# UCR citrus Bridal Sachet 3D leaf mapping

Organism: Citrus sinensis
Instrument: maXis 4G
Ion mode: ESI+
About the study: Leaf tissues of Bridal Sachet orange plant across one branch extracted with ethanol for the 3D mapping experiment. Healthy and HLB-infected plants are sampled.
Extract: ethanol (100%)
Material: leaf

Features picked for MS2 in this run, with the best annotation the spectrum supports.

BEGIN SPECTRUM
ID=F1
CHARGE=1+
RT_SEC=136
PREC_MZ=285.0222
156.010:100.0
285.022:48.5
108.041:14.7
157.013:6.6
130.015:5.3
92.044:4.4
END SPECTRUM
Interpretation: Sulfachloropyridazine, Nc1ccc(S(=O)(=O)Nc2ccc(Cl)nn2)cc1; C10H9ClN4O2S, [M+H]+. No standard was run. Class: Benzene and substituted derivatives.
Candidates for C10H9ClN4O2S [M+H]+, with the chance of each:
Sulfachloropyridazine, Nc1ccc(S(=O)(=O)Nc2ccc(Cl)nn2)cc1, p=91%
Sulfaclozine, Nc1ccc(S(=O)(=O)Nc2cncc(Cl)n2)cc1, p=4%
other, p=5%
Annotated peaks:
130.015: C4H5ClN3+ from *Nc1ccc(Cl)nn1
156.010: C6H6NO2S+ from *S(=O)(=O)c1ccc(N)cc1
285.022: precursor

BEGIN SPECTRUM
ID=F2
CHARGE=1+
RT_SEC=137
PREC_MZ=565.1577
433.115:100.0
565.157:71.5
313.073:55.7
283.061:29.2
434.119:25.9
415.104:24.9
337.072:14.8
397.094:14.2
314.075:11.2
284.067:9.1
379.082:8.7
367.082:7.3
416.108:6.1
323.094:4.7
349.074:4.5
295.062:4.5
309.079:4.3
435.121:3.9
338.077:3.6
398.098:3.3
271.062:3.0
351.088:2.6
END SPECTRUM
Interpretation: Ion formula C26H29O14+; adduct and structure open. Class: Flavonoids.
Annotated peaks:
283.061: C16H11O5+
295.062: C10H15O10+
309.079: C11H17O10+
323.094: C12H19O10+
349.074: C13H17O11+
379.082: C14H19O12+
433.115: C21H21O10+
565.157: precursor

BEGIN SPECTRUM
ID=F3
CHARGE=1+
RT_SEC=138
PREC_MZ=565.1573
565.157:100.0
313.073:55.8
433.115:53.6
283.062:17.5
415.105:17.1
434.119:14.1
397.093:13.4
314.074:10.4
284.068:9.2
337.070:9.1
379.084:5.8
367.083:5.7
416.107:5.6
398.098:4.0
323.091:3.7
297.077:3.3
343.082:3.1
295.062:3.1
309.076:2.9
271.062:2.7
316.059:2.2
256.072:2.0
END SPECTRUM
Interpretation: Ion formula C26H29O14+; adduct and structure open. Class: Flavonoids.
Annotated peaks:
295.062: C10H15O10+
297.077: C17H13O5+
309.076: C18H13O5+
313.073: C10H17O11+
323.091: C19H15O5+
337.070: C19H13O6+
343.082: C18H15O7+
379.084: C14H19O12+
415.105: C14H23O14+
433.115: C21H21O10+
565.157: precursor

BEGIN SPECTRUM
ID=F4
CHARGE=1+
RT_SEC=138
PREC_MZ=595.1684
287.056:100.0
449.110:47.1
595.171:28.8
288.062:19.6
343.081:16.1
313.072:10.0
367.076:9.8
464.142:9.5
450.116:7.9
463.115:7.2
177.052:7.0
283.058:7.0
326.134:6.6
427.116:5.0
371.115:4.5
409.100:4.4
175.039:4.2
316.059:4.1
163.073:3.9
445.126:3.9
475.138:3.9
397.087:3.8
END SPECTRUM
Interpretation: Ion formula C27H31O15+; adduct and structure open.
Annotated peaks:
175.039: C10H7O3+
283.058: C16H11O5+
287.056: C15H11O6+
313.072: C17H13O6+
343.081: C18H15O7+
367.076: C20H15O7+
371.115: C13H23O12+
409.100: C15H21O13+
427.116: C26H19O6+
449.110: C21H21O11+

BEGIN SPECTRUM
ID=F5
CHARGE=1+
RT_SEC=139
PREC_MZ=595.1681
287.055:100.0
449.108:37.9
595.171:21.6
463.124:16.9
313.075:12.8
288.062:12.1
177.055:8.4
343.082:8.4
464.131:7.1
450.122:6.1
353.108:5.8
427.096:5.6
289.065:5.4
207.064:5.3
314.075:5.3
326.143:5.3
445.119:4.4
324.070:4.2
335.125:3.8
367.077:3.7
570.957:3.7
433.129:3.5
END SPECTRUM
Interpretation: Ion formula C27H31O15+; adduct and structure open.
Annotated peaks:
177.055: C10H9O3+
207.064: C11H11O4+
287.055: C15H11O6+
313.075: C10H17O11+
343.082: C18H15O7+
353.108: C13H21O11+
445.119: C15H25O15+
449.108: C21H21O11+
463.124: C22H23O11+

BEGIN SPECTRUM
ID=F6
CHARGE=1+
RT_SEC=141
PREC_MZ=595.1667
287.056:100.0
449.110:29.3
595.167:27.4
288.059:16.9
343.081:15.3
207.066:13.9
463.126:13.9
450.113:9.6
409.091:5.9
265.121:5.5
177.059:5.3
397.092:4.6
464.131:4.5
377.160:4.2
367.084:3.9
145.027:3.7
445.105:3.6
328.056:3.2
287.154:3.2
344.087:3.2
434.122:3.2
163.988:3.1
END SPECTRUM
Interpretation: Level 3: C27H30O15 | [M+H]+ | kaempferol-3-O-rutinoside or isomer | CC1OC(OCC2OC(Oc3c(-c4ccc(O)cc4)oc4cc(O)cc(O)c4c3=O)C(O)C(O)C2O)C(O)C(O)C1O Ambiguous: Luteolin 7-rutinoside (CC1OC(OCC2OC(Oc3cc(O)c4c(=O)cc(-c5ccc(O)c(O)c5)oc4c3)C(O)C(O)C2O)C(O)C(O)C1O) fits too.
Annotated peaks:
287.056: C15H11O6+
449.110: C21H21O11+
463.126: C22H23O11+
595.167: precursor

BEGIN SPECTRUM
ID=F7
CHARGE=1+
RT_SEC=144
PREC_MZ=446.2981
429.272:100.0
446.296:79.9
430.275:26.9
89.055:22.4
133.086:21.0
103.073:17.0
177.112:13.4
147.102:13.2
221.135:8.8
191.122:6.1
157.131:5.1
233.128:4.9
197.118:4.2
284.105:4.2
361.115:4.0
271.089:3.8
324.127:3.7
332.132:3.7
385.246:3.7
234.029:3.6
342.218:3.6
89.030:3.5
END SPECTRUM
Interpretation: Likely formula C19H40O10 ([M+NH4]+, ion C19H44NO10+). Class: Organooxygen compounds.
Candidates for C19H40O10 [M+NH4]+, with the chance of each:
CC(O)COCCOCCOCCOCCOCCOCCOCCOCCO, p=24%
nonaethylene glycol monomethyl ether, COCCOCCOCCOCCOCCOCCOCCOCCOCCO, p=9%
OCCCOCCOCCOCCOCCOCCOCCOCCOCCO (in silico), p=5%
other, p=62%
Annotated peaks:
103.073: C5H11O2+
133.086: C6H13O3+
147.102: C7H15O3+
177.112: C8H17O4+
197.118: C11H17O3+
429.272: C19H41O10+ (NH3 lost)
446.296: precursor

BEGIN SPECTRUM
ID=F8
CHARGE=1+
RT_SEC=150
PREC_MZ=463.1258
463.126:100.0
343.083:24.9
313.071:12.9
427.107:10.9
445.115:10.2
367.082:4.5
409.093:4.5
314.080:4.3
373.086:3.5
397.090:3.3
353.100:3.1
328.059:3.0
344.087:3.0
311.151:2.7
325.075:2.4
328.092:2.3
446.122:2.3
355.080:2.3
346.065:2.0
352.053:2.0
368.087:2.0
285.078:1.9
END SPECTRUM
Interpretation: Ion formula C22H23O11+; adduct and structure open. Class: Flavonoids.
Annotated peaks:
313.071: C17H13O6+
325.075: C11H17O11+
343.083: C18H15O7+
353.100: C20H17O6+
355.080: C19H15O7+
367.082: C20H15O7+ (C2H8O4 lost)
397.090: C21H17O8+ (CH6O3 lost)
409.093: C22H17O8+ (3 H2O lost)
445.115: C22H21O10+ (H2O lost)
463.126: precursor

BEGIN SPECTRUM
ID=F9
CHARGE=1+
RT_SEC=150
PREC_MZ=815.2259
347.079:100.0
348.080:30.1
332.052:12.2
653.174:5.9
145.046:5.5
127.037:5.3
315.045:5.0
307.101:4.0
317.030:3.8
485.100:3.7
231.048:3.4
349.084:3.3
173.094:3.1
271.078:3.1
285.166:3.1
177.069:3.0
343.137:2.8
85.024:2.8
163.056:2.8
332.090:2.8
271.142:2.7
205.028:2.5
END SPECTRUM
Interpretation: Likely formula C35H42O22 ([M+H]+, ion C35H43O22+).
Candidates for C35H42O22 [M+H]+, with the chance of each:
COc1cc(-c2oc3c(OC)c(O)cc(O)c3c(=O)c2OC2OC(COC(=O)CC(C)(O)CC(=O)OC3OC(CO)C(O)C(O)C3O)C(O)C(O)C2O)ccc1O, p=16%
other, p=84%
Annotated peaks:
347.079: C10H19O13+

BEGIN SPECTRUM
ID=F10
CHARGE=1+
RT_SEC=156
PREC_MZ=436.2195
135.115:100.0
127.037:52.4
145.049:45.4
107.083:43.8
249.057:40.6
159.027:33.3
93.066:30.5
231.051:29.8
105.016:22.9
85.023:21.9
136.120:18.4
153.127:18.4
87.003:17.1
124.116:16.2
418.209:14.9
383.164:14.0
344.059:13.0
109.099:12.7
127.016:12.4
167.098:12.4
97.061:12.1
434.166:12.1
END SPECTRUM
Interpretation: Likely formula C19H30O10 ([M+NH4]+, ion C19H34NO10+). Class: Prenol lipids.
Candidates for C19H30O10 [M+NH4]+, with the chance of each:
CC(C)C1=CC(OC2OC(COC(=O)CC(=O)O)C(O)C(O)C2O)C(C)(O)CC1, p=15%
CC(C)C1=C(OC2OC(COC(=O)CC(=O)O)C(O)C(O)C2O)CC(C)(O)CC1, p=6%
other, p=79%
Annotated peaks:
127.037: C6H7O3+
135.115: C10H15+
145.049: C6H9O4+
153.127: C10H17O+
159.027: C6H7O5+
231.051: C9H11O7+
249.057: C9H13O8+
418.209: C19H32NO9+ (H2O lost)

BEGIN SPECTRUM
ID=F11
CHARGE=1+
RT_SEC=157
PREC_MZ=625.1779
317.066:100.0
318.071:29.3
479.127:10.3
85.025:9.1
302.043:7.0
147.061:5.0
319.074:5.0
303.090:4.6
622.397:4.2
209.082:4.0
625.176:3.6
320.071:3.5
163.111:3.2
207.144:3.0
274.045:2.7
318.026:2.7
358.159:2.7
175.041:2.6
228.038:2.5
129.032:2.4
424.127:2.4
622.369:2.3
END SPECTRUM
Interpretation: Ion formula C28H33O16+; adduct and structure open.
Annotated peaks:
303.090: C9H19O11+
317.066: C16H13O7+
625.176: precursor

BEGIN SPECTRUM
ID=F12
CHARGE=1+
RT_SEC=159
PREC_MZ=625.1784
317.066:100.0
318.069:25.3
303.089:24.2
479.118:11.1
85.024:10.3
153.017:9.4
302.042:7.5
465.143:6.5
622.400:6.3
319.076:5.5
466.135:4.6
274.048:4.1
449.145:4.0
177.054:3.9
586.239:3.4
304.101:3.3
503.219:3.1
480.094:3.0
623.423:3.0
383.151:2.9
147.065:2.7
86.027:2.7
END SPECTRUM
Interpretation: Ion formula C28H33O16+; adduct and structure open. Class: Flavonoids.
Annotated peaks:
153.017: C7H5O4+
303.089: C9H19O11+
317.066: C16H13O7+
449.145: C22H25O10+
479.118: C22H23O12+

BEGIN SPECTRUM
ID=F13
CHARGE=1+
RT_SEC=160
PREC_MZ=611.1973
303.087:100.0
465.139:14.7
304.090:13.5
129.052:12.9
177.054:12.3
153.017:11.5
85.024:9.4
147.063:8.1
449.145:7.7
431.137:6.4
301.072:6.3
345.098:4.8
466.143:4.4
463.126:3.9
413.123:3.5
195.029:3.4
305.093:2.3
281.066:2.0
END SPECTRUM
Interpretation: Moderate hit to Hesperidin, COc1ccc(C2CC(=O)c3c(O)cc(OC4OC(COC5OC(C)C(O)C(O)C5O)C(O)C(O)C4O)cc3O2)cc1O; C28H34O15 as [M+H]+. The formula is firmer than the structure. Alternative with the same formula: 7-[(2-O-alpha-L-Rhamnopyranosyl-beta-D-glucopyranosyl)oxy]-4',5-dihydroxy-3'-methoxyflavanone (COc1cc(C2CC(=O)c3c(O)cc(OC4OC(CO)C(O)C(O)C4OC4OC(C)C(O)C(O)C4O)cc3O2)ccc1O).
Annotated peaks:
153.017: C7H5O4+
177.054: C10H9O3+
195.029: C9H7O5+
303.087: C16H15O6+
345.098: C18H17O7+
431.137: C15H27O14+
449.145: C22H25O10+
465.139: C22H25O11+

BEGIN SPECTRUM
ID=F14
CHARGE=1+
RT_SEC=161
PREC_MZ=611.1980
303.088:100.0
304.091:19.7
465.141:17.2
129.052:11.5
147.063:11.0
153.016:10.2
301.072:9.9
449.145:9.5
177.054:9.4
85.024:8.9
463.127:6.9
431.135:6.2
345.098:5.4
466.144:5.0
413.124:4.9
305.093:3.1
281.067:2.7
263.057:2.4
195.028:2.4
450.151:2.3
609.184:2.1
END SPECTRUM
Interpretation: Putatively Hesperidin (C28H34O15, [M+H]+): COc1ccc(C2CC(=O)c3c(O)cc(OC4OC(COC5OC(C)C(O)C(O)C5O)C(O)C(O)C4O)cc3O2)cc1O Ambiguous: 7-[(2-O-alpha-L-Rhamnopyranosyl-beta-D-glucopyranosyl)oxy]-4',5-dihydroxy-3'-methoxyflavanone (COc1cc(C2CC(=O)c3c(O)cc(OC4OC(CO)C(O)C(O)C4OC4OC(C)C(O)C(O)C4O)cc3O2)ccc1O) fits too.
Annotated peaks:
147.063: C6H11O4+
153.016: C7H5O4+
177.054: C10H9O3+
195.028: C9H7O5+
263.057: C13H11O6+
303.088: C16H15O6+
345.098: C18H17O7+
431.135: C22H23O9+
449.145: C22H25O10+
465.141: C22H25O11+

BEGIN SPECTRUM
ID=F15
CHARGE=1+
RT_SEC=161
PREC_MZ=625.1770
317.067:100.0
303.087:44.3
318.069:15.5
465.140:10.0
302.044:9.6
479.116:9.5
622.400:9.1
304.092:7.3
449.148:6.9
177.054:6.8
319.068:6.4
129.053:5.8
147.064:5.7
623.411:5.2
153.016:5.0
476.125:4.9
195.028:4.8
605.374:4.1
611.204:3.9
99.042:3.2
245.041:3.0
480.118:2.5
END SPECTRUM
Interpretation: Ion formula C28H33O16+; adduct and structure open. Class: Flavonoids.
Annotated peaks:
129.053: C6H9O3+
147.064: C6H11O4+
177.054: C10H9O3+
195.028: C9H7O5+
303.087: C16H15O6+
317.067: C16H13O7+
479.116: C22H23O12+

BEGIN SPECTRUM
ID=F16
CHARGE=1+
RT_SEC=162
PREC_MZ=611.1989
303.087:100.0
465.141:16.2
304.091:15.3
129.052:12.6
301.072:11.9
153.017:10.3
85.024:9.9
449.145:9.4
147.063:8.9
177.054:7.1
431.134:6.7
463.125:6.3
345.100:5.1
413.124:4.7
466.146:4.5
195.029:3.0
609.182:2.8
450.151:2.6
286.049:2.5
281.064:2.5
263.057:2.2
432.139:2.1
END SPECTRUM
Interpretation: Tentative: Hesperidin (C28H34O15, [M+H]+), COc1ccc(C2CC(=O)c3c(O)cc(OC4OC(COC5OC(C)C(O)C(O)C5O)C(O)C(O)C4O)cc3O2)cc1O, or a close isomer. The isomer Neohesperidin (COc1ccc(C2CC(=O)c3c(O)cc(OC4OC(CO)C(O)C(O)C4OC4OC(C)C(O)C(O)C4O)cc3O2)cc1O) fits about as well.
Annotated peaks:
147.063: C6H11O4+
153.017: C7H5O4+
177.054: C10H9O3+
195.029: C9H7O5+
303.087: C16H15O6+
345.100: C11H21O12+
431.134: C22H23O9+
449.145: C22H25O10+
465.141: C22H25O11+

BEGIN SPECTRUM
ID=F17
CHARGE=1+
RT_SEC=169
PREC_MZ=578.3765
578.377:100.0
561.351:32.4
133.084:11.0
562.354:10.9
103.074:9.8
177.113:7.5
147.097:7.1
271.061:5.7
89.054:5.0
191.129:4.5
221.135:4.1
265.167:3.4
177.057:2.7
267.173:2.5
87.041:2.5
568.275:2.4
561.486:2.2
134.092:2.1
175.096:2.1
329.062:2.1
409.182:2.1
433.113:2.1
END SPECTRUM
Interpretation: Likely formula C25H52O13 ([M+NH4]+, ion C25H56NO13+). Class: Organooxygen compounds.
Candidates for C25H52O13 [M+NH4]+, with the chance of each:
COCCOCCOCCOCCOCCOCCOCCOCCOCCOCCOCCOCCO, p=53%
other, p=47%
Annotated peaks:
103.074: C5H11O2+
133.084: C6H13O3+
175.096: C8H15O4+
177.113: C8H17O4+
221.135: C10H21O5+
267.173: C19H23O+
561.351: C25H53O13+ (NH3 lost)
578.377: precursor

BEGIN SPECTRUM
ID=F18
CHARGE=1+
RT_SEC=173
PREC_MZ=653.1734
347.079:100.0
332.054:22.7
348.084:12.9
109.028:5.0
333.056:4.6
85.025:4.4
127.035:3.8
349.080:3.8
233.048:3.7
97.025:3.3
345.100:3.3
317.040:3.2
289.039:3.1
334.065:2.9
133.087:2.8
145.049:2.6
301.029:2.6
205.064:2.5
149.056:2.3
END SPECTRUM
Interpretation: Ion formula C29H33O17+; adduct and structure open.
Annotated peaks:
109.028: C6H5O2+
347.079: C10H19O13+

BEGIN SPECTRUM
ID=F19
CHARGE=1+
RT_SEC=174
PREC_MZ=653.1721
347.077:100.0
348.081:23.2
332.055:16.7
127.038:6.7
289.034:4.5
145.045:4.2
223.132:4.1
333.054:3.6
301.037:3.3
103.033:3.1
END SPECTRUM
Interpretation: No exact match. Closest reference: Spinacetin 3-gentiobioside, COc1cc(-c2oc3cc(O)c(OC)c(O)c3c(=O)c2OC2OC(COC3OC(CO)C(O)C(O)C3O)C(O)C(O)C2O)ccc1O ([M+H]+ 671.1818), shifted by -18.0106 (-H2O). Ion formula C29H33O17+. Treat the relationship as a lead only.
Annotated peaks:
127.038: C6H7O3+
289.034: C14H9O7+
347.077: C17H15O8+

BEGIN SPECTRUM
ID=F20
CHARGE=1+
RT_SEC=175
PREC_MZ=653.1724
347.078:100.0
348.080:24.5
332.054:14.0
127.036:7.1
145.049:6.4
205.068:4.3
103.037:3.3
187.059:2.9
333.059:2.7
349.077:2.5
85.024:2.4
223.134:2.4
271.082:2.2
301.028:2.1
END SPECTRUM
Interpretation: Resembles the [M+H]+ spectrum of Spinacetin 3-gentiobioside (COc1cc(-c2oc3cc(O)c(OC)c(O)c3c(=O)c2OC2OC(COC3OC(CO)C(O)C(O)C3O)C(O)C(O)C2O)ccc1O, m/z 671.1818); the precursor differs by -H2O. That gives C29H33O17+. Treat the relationship as a lead only.
Annotated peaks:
145.049: C6H9O4+

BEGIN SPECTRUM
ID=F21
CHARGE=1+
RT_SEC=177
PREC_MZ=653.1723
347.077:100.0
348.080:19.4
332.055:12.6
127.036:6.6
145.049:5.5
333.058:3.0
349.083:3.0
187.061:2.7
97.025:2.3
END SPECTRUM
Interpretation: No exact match. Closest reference: Spinacetin 3-gentiobioside, COc1cc(-c2oc3cc(O)c(OC)c(O)c3c(=O)c2OC2OC(COC3OC(CO)C(O)C(O)C3O)C(O)C(O)C2O)ccc1O ([M+H]+ 671.1818), shifted by -18.0106 (-H2O). Ion formula C29H33O17+. Reads as water lost: an anhydro form, or an in-source dehydration ion of the same compound. The formula is firmer than the structure.
Annotated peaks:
145.049: C6H9O4+

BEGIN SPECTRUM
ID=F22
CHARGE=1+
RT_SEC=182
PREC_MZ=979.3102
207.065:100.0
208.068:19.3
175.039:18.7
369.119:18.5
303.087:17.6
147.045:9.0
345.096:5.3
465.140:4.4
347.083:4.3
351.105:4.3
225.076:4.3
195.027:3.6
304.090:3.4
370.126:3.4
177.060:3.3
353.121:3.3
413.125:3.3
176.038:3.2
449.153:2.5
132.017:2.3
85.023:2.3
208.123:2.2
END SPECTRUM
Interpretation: Ion formula C45H55O24+; adduct and structure open.
Annotated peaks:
175.039: C10H7O3+
207.065: C11H11O4+
225.076: C11H13O5+
303.087: C16H15O6+
345.096: C18H17O7+
351.105: C17H19O8+
369.119: C17H21O9+

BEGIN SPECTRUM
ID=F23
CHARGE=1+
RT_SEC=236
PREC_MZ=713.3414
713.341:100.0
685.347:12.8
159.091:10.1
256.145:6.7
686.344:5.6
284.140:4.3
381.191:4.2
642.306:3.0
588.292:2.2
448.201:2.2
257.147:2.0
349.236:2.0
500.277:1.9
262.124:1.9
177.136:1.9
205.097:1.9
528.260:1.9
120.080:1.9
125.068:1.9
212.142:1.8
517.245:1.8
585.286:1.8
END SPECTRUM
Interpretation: Likely formula C37H44N8O7 ([M+H]+, ion C37H45N8O7+).
Candidates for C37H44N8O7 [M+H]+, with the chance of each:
CC1NC(=O)CNC(=O)CNC(=O)C(Cc2ccccc2)NC(=O)C(Cc2c[nH]c3ccccc23)NC(=O)C2CCCN2C(=O)C2CCCN2C1=O (in silico), p=21%
other, p=79%
Annotated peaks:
120.080: C8H10N+
159.091: C10H11N2+
205.097: C11H13N2O2+
212.142: C15H18N+
642.306: C34H40N7O6+ (C3H5NO lost)
685.347: C36H45N8O6+ (CO lost)
713.341: precursor

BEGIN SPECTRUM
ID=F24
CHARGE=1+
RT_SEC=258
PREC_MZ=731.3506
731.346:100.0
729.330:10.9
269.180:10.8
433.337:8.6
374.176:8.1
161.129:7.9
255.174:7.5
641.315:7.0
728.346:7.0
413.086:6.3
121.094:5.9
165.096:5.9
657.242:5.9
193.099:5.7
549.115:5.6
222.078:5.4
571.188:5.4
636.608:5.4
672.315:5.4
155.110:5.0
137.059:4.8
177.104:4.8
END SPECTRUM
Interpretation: Level 4: C38H44F2N8O5 | [M+H]+.
Annotated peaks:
155.110: C4H13F2N4+
161.129: C7H17N2O2+
177.104: C7H14FN2O2+
571.188: C30H25F2N6O4+
731.346: precursor

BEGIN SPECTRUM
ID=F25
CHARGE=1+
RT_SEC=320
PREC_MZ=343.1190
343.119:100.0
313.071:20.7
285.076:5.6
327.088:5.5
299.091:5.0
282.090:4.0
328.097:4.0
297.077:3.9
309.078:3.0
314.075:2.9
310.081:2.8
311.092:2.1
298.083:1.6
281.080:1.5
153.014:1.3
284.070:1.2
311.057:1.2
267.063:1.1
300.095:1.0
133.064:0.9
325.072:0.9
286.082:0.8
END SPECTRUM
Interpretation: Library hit: Scutellarein tetramethyl ether; C19H18O6; [M+H]+; COc1ccc(-c2cc(=O)c3c(OC)c(OC)c(OC)cc3o2)cc1.
Annotated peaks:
133.064: C9H9O+
267.063: C16H11O4+ (C3H8O2 lost)
281.080: C17H13O4+ (C2H6O2 lost)
285.076: C16H13O5+ (C3H6O lost)
297.077: C17H13O5+ (C2H6O lost)
299.091: C17H15O5+ (C2H4O lost)
311.092: C18H15O5+ (CH4O lost)
313.071: C17H13O6+ (C2H6 lost)
327.088: C18H15O6+ (CH4 lost)
343.119: precursor
